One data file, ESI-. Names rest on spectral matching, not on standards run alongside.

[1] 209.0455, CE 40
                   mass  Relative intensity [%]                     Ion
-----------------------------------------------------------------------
                 92.083                       5
                120.022                      20              C7H4O2-•
                121.029                     100 C7H5O2- (loss of C3H4O3)
                209.046                       9    C10H9O5- precursor
ID: Likely formula C10H10O5 ([M-H]-, ion C10H9O5-). Eluted at 8.6 min.

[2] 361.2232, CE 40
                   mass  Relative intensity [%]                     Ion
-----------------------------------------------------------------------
                 57.034                       9                C3H5O-
                 61.988                       2
                 69.034                       2
                 71.050                       3                C4H7O-
                 73.029                       9               C3H5O2-
                 79.957                       8
                 83.050                      10                C5H7O-
                 87.045                      10               C4H7O2-
                 92.081                       6
                 92.087                       8
                127.113                       4               C8H15O-
                164.856                       2
                171.103                      13              C9H15O3-
                199.133                       3             C11H19O3-
                201.114                      42             C10H17O4-
                207.065                       2
                237.150                       2
                273.170                       6 C14H25O5- (loss of C4H8O2)
                343.212                       3 C18H31O6- (loss of H2O)
                361.224                     100   C18H33O7- precursor
ID: Likely formula C18H34O7 ([M-H]-, ion C18H33O7-). Class: Fatty Acyls. Eluted at 8.7 min.

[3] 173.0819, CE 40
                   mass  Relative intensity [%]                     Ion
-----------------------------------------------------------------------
                 57.034                       6                C3H5O-
                 83.050                      17 C5H7O- (loss of C3H6O3)
                109.066                       6 C7H9O- (loss of CH2O2 + H2O)
                111.082                     100 C7H11O- (loss of CH2O3)
                129.092                       6 C7H13O2- (loss of CO2)
                173.082                      35    C8H13O4- precursor
ID: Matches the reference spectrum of Suberic acid. Formula C8H14O4, ion [M-H]-, structure OC(=O)CCCCCCC(=O)O. Shorthand FA 8:1;O2. Class: Fatty Acyls. Eluted at 8.6 min.

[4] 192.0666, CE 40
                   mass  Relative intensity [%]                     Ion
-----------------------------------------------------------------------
                 58.958                       4
                 61.988                      15
                 90.934                       4
                 91.055                     100                 C7H7-
                 92.084                      13
                102.949                      15
                147.045                      33 C9H7O2- (loss of CH3NO)
                148.078                       4
                192.067                      60  C10H10NO3- precursor
ID: The ion is C10H10NO3-. Eluted at 8.7 min.

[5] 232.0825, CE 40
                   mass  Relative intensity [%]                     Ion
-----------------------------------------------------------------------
                 60.008                       5               CH2NO2-
                 70.029                       4               C3H4NO-
                 71.013                     100               C3H3O2-
                 72.009                       4
                 78.913                       2
                 79.957                      11
                 92.083                       2
                114.020                      53              C4H4NO3-
                115.004                      62               C4H3O4-
                124.077                       5              C7H10NO-
                136.933                      15
                152.072                      50 C8H10NO2- (loss of CH4O4)
                156.956                       2
                158.010                      36 C5H4NO5- (loss of C4H10O)
                164.927                       3
                195.065                       3
ID: Likely formula C9H15NO6 ([M-H]-, ion C9H14NO6-). Class: Carboxylic acids and derivatives. Eluted at 8.6 min.
Candidates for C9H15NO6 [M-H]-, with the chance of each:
  39% Nalpha-(tert-butoxycarbonyl)-l-aspartic acid, CC(C)(C)OC(=O)NC(CC(=O)O)C(=O)O
  61% none of these

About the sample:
Organism or sample type: Canis lupus familiaris
MS platform: Thermo Q Exactive Orbitrap
Preparation in this study: Serum (100 µL) precipitated with 8:1:1 acetonitrile:methanol:acetone, dried, reconstituted in 0.1% formic acid; reversed-phase C18-PFP UHPLC, Q Exactive Orbitrap, positive and negative ESI separate injections.
Material: serum
This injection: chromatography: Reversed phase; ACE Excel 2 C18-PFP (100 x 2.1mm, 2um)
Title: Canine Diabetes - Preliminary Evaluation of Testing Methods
